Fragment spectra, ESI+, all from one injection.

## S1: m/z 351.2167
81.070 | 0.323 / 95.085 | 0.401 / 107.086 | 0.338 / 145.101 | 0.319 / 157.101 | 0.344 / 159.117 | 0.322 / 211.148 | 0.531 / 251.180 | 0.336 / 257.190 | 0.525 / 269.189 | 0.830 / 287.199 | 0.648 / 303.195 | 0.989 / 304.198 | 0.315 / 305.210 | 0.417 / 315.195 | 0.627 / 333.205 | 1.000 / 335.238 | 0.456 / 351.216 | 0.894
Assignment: Ion formula C20H31O5+; adduct and structure open. Confidence 1.00. Retention 3.5 min.
Peak formulas, by exact mass: 81.070 C6H9+ | 95.085 C7H11+ | 107.086 C8H11+ | 145.101 C11H13+ | 157.101 C12H13+ | 159.117 C12H15+ | 251.180 C19H23+ | 257.190 C18H25O+ (loss of C2H6O4) | 269.189 C19H25O+ (loss of CH6O4) | 287.199 C19H27O2+ (loss of CH2O2 + H2O) | 303.195 C19H27O3+ (loss of CH4O2) | 305.210 C19H29O3+ (loss of CH2O2) | 315.195 C20H27O3+ (loss of 2 H2O) | 333.205 C20H29O4+ (loss of H2O) | 351.216 C20H31O5+ (precursor)

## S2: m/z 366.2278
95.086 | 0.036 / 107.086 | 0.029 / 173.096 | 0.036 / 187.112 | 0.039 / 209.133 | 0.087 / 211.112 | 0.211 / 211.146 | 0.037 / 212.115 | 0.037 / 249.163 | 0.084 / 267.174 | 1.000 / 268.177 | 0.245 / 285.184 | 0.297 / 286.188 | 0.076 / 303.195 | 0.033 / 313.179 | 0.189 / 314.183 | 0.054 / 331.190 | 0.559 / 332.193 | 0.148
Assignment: Likely formula C20H28O5 ([M+NH4]+, ion C20H32NO5+). Confidence 0.95. Retention 3.5 min.
Peak formulas, by exact mass: 249.163 C19H21+ | 267.174 C19H23O+ (loss of CH9NO4) | 285.184 C19H25O2+ (loss of CH7NO3) | 313.179 C20H25O3+ (loss of 2 H2O + NH3) | 331.190 C20H27O4+ (loss of H2O + NH3)

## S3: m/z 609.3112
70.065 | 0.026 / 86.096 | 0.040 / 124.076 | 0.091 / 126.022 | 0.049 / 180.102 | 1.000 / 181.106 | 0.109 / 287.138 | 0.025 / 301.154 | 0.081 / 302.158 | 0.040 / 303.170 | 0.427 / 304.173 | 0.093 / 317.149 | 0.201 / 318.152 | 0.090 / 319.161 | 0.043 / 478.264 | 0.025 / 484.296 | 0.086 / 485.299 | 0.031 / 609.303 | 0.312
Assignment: Unassigned. Retention 3.5 min.

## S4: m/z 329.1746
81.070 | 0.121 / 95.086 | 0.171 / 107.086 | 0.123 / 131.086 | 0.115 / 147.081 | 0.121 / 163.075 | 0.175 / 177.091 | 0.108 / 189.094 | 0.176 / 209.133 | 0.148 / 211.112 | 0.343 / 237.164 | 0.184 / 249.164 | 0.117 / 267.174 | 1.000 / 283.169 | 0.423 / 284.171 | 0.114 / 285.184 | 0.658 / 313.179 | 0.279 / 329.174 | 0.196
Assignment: Ion formula C20H25O4+; adduct and structure open. Confidence 0.98. Retention 3.5 min.
Peak formulas, by exact mass: 81.070 C6H9+ | 95.086 C7H11+ | 107.086 C8H11+ | 131.086 C10H11+ | 147.081 C10H11O+ | 163.075 C10H11O2+ | 177.091 C11H13O2+ | 209.133 C16H17+ | 211.112 C15H15O+ | 237.164 C18H21+ (loss of C2H4O4) | 249.164 C19H21+ (loss of CH4O4) | 267.174 C19H23O+ (loss of CH2O3) | 283.169 C19H23O2+ (loss of CH2O2) | 285.184 C19H25O2+ (loss of CO2) | 329.174 C20H25O4+ (precursor)

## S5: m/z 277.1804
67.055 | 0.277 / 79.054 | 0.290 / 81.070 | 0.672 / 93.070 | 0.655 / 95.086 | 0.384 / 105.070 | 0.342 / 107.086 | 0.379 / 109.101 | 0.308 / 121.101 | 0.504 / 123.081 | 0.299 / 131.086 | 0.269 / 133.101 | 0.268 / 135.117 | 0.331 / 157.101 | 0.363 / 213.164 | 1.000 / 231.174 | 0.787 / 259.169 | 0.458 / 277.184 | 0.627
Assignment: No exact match. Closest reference: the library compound, C=C1CCC2C(C)(C(=O)O)CCCC2(C)C1CCC(=CCO)CO ([M+H-H2O]+ 319.2268), shifted by -42.0470 (-C3H6). Ion formula C17H25O3+. The scaffold is a hypothesis. Retention 3.5 min.
Peak formulas, by exact mass: 67.055 C5H7+ | 79.054 C6H7+ | 81.070 C6H9+ | 93.070 C7H9+ | 95.086 C7H11+ | 105.070 C8H9+ | 107.086 C8H11+ | 109.101 C8H13+ | 121.101 C9H13+ | 123.081 C8H11O+ | 131.086 C10H11+ | 133.101 C10H13+ | 135.117 C10H15+ | 157.101 C12H13+ | 213.164 C16H21+ (loss of CH2O2 + H2O) | 231.174 C16H23O+ (loss of CH2O2) | 259.169 C17H23O2+ (loss of H2O)

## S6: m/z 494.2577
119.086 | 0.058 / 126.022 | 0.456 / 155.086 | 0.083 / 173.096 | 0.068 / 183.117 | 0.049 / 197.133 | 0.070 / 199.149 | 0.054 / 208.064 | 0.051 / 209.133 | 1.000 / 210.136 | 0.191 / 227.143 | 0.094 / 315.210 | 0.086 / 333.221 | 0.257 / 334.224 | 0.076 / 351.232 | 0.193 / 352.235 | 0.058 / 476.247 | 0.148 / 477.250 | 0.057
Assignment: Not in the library, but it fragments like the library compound (CC(CCC(=O)NCCS(=O)(=O)O)C1CCC2C3C=CC4CC(=O)CCC4(C)C3CC(O)C12C) offset by -2.0157 = -H2. Likely C26H39NO6S, observed as [M+H]+. Likely change: two fewer hydrogens (one more ring or double bond). The formula is firmer than the structure. Retention 3.6 min.
Peak formulas, by exact mass: 119.086 C9H11+ | 126.022 C2H8NO3S+ | 155.086 C12H11+ | 173.096 C12H13O+ | 183.117 C14H15+ | 197.133 C15H17+ | 199.149 C15H19+ | 208.064 C7H14NO4S+ | 209.133 C16H17+ | 227.143 C16H19O+ | 315.210 C24H27+ | 333.221 C24H29O+ | 351.232 C24H31O2+ | 476.247 C26H38NO5S+ (loss of H2O)

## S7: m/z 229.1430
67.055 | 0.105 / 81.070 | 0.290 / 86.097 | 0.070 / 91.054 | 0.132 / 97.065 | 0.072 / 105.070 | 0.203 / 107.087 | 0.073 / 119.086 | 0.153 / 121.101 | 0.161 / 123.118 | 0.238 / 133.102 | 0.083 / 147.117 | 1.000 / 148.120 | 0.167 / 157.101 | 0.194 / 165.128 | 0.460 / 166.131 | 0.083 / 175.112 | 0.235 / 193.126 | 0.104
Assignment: Unknown. Retention 3.6 min.

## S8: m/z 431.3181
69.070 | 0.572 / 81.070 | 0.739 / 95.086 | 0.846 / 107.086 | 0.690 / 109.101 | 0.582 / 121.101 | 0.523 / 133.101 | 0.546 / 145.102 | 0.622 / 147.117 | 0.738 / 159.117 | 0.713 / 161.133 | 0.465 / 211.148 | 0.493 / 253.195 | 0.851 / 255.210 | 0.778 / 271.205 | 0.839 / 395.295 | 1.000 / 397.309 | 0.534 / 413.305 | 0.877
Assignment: Ion formula C27H43O4+; adduct and structure open. Confidence 1.00. Retention 3.6 min.
Peak formulas, by exact mass: 69.070 C5H9+ | 81.070 C6H9+ | 95.086 C7H11+ | 107.086 C8H11+ | 109.101 C8H13+ | 121.101 C9H13+ | 133.101 C10H13+ | 145.102 C11H13+ | 147.117 C11H15+ | 159.117 C12H15+ | 161.133 C12H17+ | 211.148 C16H19+ | 253.195 C19H25+ | 255.210 C19H27+ | 271.205 C19H27O+ | 395.295 C27H39O2+ (loss of 2 H2O) | 413.305 C27H41O3+ (loss of H2O)

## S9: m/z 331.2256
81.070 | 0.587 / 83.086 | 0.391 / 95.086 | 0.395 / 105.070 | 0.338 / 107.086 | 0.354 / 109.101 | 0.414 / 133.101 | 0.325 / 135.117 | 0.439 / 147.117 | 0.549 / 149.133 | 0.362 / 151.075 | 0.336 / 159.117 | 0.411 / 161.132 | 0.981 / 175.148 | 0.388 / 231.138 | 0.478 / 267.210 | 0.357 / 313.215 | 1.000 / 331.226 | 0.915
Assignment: Ion formula C21H31O3+; adduct and structure open. Confidence 0.99. Retention 3.6 min.
Peak formulas, by exact mass: 81.070 C6H9+ | 83.086 C6H11+ | 95.086 C7H11+ | 105.070 C8H9+ | 107.086 C8H11+ | 109.101 C8H13+ | 133.101 C10H13+ | 135.117 C10H15+ | 147.117 C11H15+ | 149.133 C11H17+ | 151.075 C9H11O2+ | 159.117 C12H15+ | 161.132 C12H17+ | 175.148 C13H19+ | 231.138 C15H19O2+ | 267.210 C20H27+ (loss of CH2O2 + H2O) | 313.215 C21H29O2+ (loss of H2O) | 331.226 C21H31O3+ (precursor)

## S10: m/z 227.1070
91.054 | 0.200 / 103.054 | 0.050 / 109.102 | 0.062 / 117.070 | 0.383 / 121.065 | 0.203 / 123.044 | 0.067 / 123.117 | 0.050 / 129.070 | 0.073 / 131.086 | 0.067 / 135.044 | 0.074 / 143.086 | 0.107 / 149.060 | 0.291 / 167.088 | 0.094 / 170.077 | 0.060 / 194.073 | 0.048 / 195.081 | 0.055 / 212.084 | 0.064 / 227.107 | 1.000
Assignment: Ion formula C15H15O2+; adduct and structure open. Confidence 1.00. Retention 3.6 min.
Peak formulas, by exact mass: 91.054 C7H7+ | 103.054 C8H7+ | 117.070 C9H9+ | 121.065 C8H9O+ | 123.044 C7H7O2+ | 129.070 C10H9+ (loss of C5H6O2) | 131.086 C10H11+ (loss of C5H4O2) | 135.044 C8H7O2+ (loss of C7H8) | 143.086 C11H11+ (loss of C4H4O2) | 149.060 C9H9O2+ (loss of C6H6) | 194.073 C14H10O+• | 195.081 C14H11O+ (loss of CH4O) | 212.084 C14H12O2+• | 227.107 C15H15O2+ (precursor)

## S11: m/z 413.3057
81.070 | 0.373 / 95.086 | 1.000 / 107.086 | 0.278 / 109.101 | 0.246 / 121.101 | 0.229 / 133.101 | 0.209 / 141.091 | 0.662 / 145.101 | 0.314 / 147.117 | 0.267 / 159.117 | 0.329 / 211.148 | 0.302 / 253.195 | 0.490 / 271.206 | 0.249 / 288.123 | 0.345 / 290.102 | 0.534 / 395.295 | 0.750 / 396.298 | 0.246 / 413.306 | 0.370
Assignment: Ion formula C27H41O3+; adduct and structure open. Likely class: Steroids and steroid derivatives. Confidence 1.00. Retention 3.6 min.
Peak formulas, by exact mass: 81.070 C6H9+ | 95.086 C7H11+ | 107.086 C8H11+ | 109.101 C8H13+ | 121.101 C9H13+ | 133.101 C10H13+ | 141.091 C8H13O2+ | 145.101 C11H13+ | 147.117 C11H15+ | 159.117 C12H15+ | 211.148 C16H19+ | 253.195 C19H25+ | 271.206 C19H27O+ | 395.295 C27H39O2+ (loss of H2O) | 413.306 C27H41O3+ (precursor)

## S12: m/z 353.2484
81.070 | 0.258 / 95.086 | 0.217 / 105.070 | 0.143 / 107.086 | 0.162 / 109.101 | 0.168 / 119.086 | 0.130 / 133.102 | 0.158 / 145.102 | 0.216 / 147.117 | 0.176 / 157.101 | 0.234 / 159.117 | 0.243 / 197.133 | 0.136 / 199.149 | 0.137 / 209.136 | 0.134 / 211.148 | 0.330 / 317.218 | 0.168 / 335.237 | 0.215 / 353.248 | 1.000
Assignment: Ion formula C24H33O2+; adduct and structure open. Possibly formed in the source. Confidence 0.99. Retention 3.6 min.
Peak formulas, by exact mass: 81.070 C6H9+ | 95.086 C7H11+ | 105.070 C8H9+ | 107.086 C8H11+ | 109.101 C8H13+ | 119.086 C9H11+ | 133.102 C10H13+ | 145.102 C11H13+ | 147.117 C11H15+ | 157.101 C12H13+ | 159.117 C12H15+ | 197.133 C15H17+ | 199.149 C15H19+ | 211.148 C16H19+ | 335.237 C24H31O+ (loss of H2O) | 353.248 C24H33O2+ (precursor)

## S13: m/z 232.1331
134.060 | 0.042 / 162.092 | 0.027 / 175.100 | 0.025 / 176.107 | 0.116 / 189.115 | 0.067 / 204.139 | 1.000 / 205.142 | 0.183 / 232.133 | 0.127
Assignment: Ion formula C14H18NO2+; adduct and structure open. Confidence 1.00. Retention 3.7 min.
Peak formulas, by exact mass: 134.060 C8H8NO+ (loss of C6H10O) | 176.107 C11H14NO+ (loss of C3H4O) | 204.139 C13H18NO+ (loss of CO) | 232.133 C14H18NO2+ (precursor)

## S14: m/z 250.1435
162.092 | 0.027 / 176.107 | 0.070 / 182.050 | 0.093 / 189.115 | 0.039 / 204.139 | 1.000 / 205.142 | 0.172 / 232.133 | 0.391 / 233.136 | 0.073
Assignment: Ion formula C14H20NO3+; adduct and structure open. Confidence 1.00. Retention 3.7 min.
Peak formulas, by exact mass: 176.107 C11H14NO+ (loss of C3H6O2) | 204.139 C13H18NO+ (loss of CH2O2) | 232.133 C14H18NO2+ (loss of H2O)

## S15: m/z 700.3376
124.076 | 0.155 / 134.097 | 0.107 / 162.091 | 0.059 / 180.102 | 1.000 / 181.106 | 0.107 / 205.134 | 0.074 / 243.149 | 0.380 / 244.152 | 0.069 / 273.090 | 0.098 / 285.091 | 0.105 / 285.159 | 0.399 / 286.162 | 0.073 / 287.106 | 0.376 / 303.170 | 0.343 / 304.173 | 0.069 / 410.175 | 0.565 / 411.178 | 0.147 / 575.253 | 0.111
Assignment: Likely formula C35H49N5O8S ([M+H]+, ion C35H50N5O8S+). Confidence 0.93. Retention 3.7 min.
Peak formulas, by exact mass: 124.076 C7H10NO+ | 134.097 C9H12N+ | 162.091 C10H12NO+ | 180.102 C10H14NO2+ | 205.134 C12H17N2O+ | 243.149 C15H19N2O+ | 303.170 C17H23N2O3+ | 410.175 C19H28N3O5S+ | 575.253 C28H39N4O7S+
Candidates for C35H49N5O8S [M+H]+, with the chance of each: CCC1=C(C)C(Cc2[nH]c(Cc3[nH]c(CC4NC(=O)C(C)=C4CC)c(C)c3CCC(=O)O)c(CCC(=O)NCCS(=O)(=O)O)c2C)NC1=O (in silico), p=6% | CCC1=C(C)C(Cc2[nH]c(Cc3[nH]c(CC4NC(=O)C(C)=C4CC)c(C)c3CCC(=O)NCCS(=O)(=O)O)c(CCC(=O)O)c2C)NC1=O (in silico), p=5% | other, p=89%

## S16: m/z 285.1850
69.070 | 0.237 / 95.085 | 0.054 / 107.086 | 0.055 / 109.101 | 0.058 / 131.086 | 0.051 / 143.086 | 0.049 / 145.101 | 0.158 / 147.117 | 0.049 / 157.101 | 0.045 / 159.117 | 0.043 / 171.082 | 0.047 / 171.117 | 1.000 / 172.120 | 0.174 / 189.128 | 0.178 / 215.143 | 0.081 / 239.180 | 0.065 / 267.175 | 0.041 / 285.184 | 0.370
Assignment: Ion formula C19H25O2+; adduct and structure open. Confidence 0.99. Retention 3.7 min.
Peak formulas, by exact mass: 69.070 C5H9+ | 95.085 C7H11+ | 107.086 C8H11+ | 109.101 C8H13+ | 131.086 C10H11+ | 143.086 C11H11+ | 145.101 C11H13+ | 147.117 C11H15+ | 157.101 C12H13+ | 159.117 C12H15+ | 171.117 C13H15+ | 189.128 C13H17O+ (loss of C6H8O) | 215.143 C15H19O+ (loss of C4H6O) | 239.180 C18H23+ (loss of CH2O2) | 267.175 C19H23O+ (loss of H2O) | 285.184 C19H25O2+ (precursor)

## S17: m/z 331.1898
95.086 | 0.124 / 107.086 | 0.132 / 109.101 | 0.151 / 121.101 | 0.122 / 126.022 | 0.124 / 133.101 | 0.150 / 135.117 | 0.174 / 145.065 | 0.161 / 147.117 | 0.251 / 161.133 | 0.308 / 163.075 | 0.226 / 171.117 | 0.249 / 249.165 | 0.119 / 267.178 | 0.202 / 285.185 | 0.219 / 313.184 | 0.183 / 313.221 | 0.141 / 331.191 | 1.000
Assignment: Ion formula C20H27O4+; adduct and structure open. Confidence 1.00. Retention 3.7 min.
Peak formulas, by exact mass: 95.086 C7H11+ | 107.086 C8H11+ | 109.101 C8H13+ | 121.101 C9H13+ | 133.101 C10H13+ | 135.117 C10H15+ | 145.065 C10H9O+ | 147.117 C11H15+ | 161.133 C12H17+ | 163.075 C10H11O2+ | 171.117 C13H15+ | 249.165 C19H21+ (loss of CH6O4) | 285.185 C19H25O2+ (loss of CH2O2) | 331.191 C20H27O4+ (precursor)

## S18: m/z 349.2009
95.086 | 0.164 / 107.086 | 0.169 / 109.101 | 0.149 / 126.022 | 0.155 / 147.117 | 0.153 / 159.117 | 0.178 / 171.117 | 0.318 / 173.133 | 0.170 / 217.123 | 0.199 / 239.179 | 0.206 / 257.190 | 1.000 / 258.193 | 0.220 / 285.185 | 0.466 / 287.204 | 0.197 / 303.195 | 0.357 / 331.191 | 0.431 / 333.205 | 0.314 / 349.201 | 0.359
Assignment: Ion formula C20H29O5+; adduct and structure open. Confidence 1.00. Retention 3.7 min.
Peak formulas, by exact mass: 95.086 C7H11+ | 107.086 C8H11+ | 109.101 C8H13+ | 147.117 C11H15+ | 159.117 C12H15+ | 171.117 C13H15+ | 173.133 C13H17+ | 217.123 C14H17O2+ | 239.179 C18H23+ | 257.190 C18H25O+ (loss of C2H4O4) | 285.185 C19H25O2+ (loss of CH2O2 + H2O) | 303.195 C19H27O3+ (loss of CH2O2) | 331.191 C20H27O4+ (loss of H2O) | 349.201 C20H29O5+ (precursor)

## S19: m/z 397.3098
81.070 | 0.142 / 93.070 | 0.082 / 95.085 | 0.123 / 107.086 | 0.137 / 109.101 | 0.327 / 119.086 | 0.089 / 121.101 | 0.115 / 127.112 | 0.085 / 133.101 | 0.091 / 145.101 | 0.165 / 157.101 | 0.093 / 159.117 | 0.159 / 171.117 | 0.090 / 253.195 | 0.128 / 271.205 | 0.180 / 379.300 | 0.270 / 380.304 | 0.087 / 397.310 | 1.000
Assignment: Ion formula C27H41O2+; adduct and structure open. Confidence 1.00. Retention 3.8 min.
Peak formulas, by exact mass: 81.070 C6H9+ | 93.070 C7H9+ | 95.085 C7H11+ | 107.086 C8H11+ | 109.101 C8H13+ | 119.086 C9H11+ | 121.101 C9H13+ | 127.112 C8H15O+ | 133.101 C10H13+ | 145.101 C11H13+ | 157.101 C12H13+ | 159.117 C12H15+ | 171.117 C13H15+ | 253.195 C19H25+ | 271.205 C19H27O+ | 379.300 C27H39O+ (loss of H2O) | 397.310 C27H41O2+ (precursor)

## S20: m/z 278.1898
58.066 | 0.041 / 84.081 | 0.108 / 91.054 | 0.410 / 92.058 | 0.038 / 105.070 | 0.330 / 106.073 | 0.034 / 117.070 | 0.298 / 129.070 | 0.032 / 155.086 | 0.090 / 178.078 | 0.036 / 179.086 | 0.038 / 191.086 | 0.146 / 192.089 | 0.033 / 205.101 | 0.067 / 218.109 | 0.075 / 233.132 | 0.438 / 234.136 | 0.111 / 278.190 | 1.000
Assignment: Amitriptyline, C20H23N, [M+H]+, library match (level 2). SMILES C1Cc2ccccc2C(=CCCN(C)C)c2ccccc21. Retention 3.8 min.
Peak formulas, by exact mass: 58.066 C3H8N+ dimethyliminium | 84.081 C5H10N+ | 91.054 C7H7+ benzyl/tropylium | 105.070 C8H9+ | 117.070 C9H9+ | 129.070 C10H9+ | 155.086 C12H11+ | 179.086 C14H11+ (loss of C6H13N) | 191.086 C15H11+ (loss of C5H13N) | 205.101 C16H13+ (piece *C=C1c2ccccc2CCc2ccccc21) | 218.109 C17H14+• | 233.132 C18H17+ (loss of C2H7N) | 278.190 C20H24N+ (precursor)

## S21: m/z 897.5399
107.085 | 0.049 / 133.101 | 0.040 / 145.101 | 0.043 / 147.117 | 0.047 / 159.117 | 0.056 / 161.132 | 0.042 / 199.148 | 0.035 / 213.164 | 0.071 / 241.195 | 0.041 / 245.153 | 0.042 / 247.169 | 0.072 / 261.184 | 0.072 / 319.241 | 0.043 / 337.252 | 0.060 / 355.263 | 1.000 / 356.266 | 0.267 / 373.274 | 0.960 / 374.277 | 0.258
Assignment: No annotation. Retention 3.8 min.

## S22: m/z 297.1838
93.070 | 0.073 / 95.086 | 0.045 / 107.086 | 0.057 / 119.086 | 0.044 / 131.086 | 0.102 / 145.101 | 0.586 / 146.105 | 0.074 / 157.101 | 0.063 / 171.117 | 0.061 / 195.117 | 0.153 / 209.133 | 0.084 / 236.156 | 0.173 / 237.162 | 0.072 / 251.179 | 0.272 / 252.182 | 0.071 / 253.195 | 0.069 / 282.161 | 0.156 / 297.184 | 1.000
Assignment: Ion formula C20H25O2+; adduct and structure open. Confidence 1.00. Retention 3.8 min.
Peak formulas, by exact mass: 93.070 C7H9+ | 95.086 C7H11+ | 107.086 C8H11+ | 119.086 C9H11+ | 131.086 C10H11+ | 145.101 C11H13+ | 157.101 C12H13+ | 171.117 C13H15+ | 195.117 C15H15+ | 209.133 C16H17+ (loss of C4H8O2) | 236.156 C18H20+• | 251.179 C19H23+ (loss of CH2O2) | 253.195 C19H25+ (loss of CO2) | 282.161 C19H22O2+• | 297.184 C20H25O2+ (precursor)

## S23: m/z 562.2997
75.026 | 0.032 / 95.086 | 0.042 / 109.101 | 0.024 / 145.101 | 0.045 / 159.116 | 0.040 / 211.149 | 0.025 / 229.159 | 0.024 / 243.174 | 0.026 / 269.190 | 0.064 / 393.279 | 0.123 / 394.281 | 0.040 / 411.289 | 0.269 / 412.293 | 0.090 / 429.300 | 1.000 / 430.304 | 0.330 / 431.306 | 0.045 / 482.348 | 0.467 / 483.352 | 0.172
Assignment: Not annotated. Retention 3.8 min.

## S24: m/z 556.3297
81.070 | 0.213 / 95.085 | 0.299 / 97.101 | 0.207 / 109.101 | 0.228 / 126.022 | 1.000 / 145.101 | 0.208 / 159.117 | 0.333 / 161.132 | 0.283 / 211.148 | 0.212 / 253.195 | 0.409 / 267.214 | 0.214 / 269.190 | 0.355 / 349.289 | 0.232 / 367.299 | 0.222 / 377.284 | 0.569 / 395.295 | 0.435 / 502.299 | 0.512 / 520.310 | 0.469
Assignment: Likely formula C29H49NO7S ([M+H]+, ion C29H50NO7S+). Confidence 0.85. Retention 3.8 min.
Peak formulas, by exact mass: 81.070 C6H9+ | 95.085 C7H11+ | 97.101 C7H13+ | 109.101 C8H13+ | 126.022 C2H8NO3S+ | 145.101 C11H13+ | 159.117 C12H15+ | 161.132 C12H17+ | 211.148 C16H19+ | 253.195 C19H25+ | 267.214 C17H31S+ | 269.190 C19H25O+ | 349.289 C26H37+ | 367.299 C26H39O+ | 377.284 C27H37O+ | 395.295 C27H39O2+ | 502.299 C29H44NO4S+ (loss of 3 H2O) | 520.310 C29H46NO5S+ (loss of 2 H2O)

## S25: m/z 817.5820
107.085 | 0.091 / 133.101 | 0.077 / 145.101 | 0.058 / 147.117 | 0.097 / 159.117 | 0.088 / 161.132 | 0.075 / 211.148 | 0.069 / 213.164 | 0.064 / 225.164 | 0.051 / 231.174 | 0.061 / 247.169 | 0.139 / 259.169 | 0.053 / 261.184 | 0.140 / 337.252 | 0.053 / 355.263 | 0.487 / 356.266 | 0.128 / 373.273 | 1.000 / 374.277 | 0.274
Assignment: Ion formula C48H81O10+; adduct and structure open. Confidence 1.00. Retention 3.8 min.
Peak formulas, by exact mass: 107.085 C8H11+ | 133.101 C10H13+ | 145.101 C11H13+ | 147.117 C11H15+ | 159.117 C12H15+ | 161.132 C12H17+ | 211.148 C16H19+ | 213.164 C16H21+ | 225.164 C17H21+ | 231.174 C16H23O+ | 247.169 C16H23O2+ | 259.169 C17H23O2+ | 261.184 C17H25O2+ | 337.252 C24H33O+ | 355.263 C24H35O2+ | 373.273 C24H37O3+
Candidates for C24H40O5 [2M+H]+, with the chance of each: cholic acid, CC(CCC(=O)O)C1CCC2C3C(O)CC4CC(O)CCC4(C)C3CC(O)C12C, p=30% | other, p=70%

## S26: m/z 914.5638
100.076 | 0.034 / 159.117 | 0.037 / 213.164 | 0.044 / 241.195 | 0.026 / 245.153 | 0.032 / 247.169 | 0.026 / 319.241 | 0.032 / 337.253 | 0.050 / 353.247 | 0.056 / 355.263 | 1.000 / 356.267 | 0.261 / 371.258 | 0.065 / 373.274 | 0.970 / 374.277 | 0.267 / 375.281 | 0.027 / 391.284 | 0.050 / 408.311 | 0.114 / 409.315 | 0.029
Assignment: Unknown. Retention 3.8 min.

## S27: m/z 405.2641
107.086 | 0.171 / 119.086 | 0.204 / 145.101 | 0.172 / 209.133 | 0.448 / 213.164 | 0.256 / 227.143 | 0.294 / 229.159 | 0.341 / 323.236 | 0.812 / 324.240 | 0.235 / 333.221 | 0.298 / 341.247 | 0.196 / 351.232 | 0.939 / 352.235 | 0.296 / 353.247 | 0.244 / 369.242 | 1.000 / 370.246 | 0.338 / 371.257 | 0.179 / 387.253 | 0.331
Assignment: Ion formula C24H37O5+; adduct and structure open. Confidence 1.00. Retention 3.9 min.
Peak formulas, by exact mass: 107.086 C8H11+ | 119.086 C9H11+ | 145.101 C11H13+ | 209.133 C16H17+ | 213.164 C16H21+ | 227.143 C16H19O+ | 229.159 C16H21O+ | 323.236 C23H31O+ (loss of CH6O4) | 333.221 C24H29O+ (loss of H8O4) | 341.247 C23H33O2+ (loss of CH2O2 + H2O) | 351.232 C24H31O2+ (loss of 3 H2O) | 369.242 C24H33O3+ (loss of 2 H2O) | 387.253 C24H35O4+ (loss of H2O)

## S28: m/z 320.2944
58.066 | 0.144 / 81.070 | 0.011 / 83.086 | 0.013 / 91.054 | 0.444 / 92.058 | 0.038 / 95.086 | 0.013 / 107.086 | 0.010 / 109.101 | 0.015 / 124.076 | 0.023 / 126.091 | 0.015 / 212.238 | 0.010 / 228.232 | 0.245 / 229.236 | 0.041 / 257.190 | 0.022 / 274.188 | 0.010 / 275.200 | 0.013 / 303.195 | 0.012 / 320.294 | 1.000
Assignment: Likely formula C21H38NO ([M]+, ion C21H38NO+). Confidence 0.93. Retention 3.9 min.
Peak formulas, by exact mass: 58.066 C3H8N+ | 91.054 C7H7+ | 124.076 C7H10NO+ | 228.232 C14H30NO+ (loss of C7H8) | 320.294 C21H38NO+ (precursor)
Candidates for C21H38NO [M]+, with the chance of each: benzyl-(12-hydroxydodecyl)-dimethylazanium, C[N+](C)(CCCCCCCCCCCCO)Cc1ccccc1, p=49% | benzyl-(11-hydroxydodecyl)-dimethylazanium, CC(O)CCCCCCCCCC[N+](C)(C)Cc1ccccc1, p=8% | benzyl-(2-hydroxydodecyl)-dimethylazanium, CCCCCCCCCCC(O)C[N+](C)(C)Cc1ccccc1, p=5% | other, p=38%

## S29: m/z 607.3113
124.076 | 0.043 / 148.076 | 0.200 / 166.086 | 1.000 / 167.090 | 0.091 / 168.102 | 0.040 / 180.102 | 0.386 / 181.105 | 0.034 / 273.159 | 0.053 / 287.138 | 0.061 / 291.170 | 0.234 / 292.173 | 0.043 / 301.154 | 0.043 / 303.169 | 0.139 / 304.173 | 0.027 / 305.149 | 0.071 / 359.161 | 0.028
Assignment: Ion formula C33H43N4O7+; adduct and structure open. Likely class: Tetrapyrroles and derivatives. Confidence 0.97. Retention 3.9 min.
Peak formulas, by exact mass: 124.076 C7H10NO+ | 148.076 C9H10NO+ | 166.086 C9H12NO2+ | 168.102 C9H14NO2+ | 180.102 C10H14NO2+ | 273.159 C16H21N2O2+ | 287.138 C16H19N2O3+ | 291.170 C16H23N2O3+ | 301.154 C17H21N2O3+ | 303.169 C17H23N2O3+ | 305.149 C16H21N2O4+

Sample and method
Sample origin: Mus musculus
MS platform: Q-Exactive
Preparation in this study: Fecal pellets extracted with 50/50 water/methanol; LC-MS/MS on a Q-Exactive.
Latitude and longitude as deposited: 32.84 N, 117.26 W
Setting: In chamber
Genotype: LDLR knockout
Medium: high-fat diet
Cage: 1
Dose: 8 weeks
Material: feces
Treatment: intermittent hypoxia (IHH)
Extract: 50/50 water/methanol
Time: collection 10
Data set: Mouse Fecal Metabolites
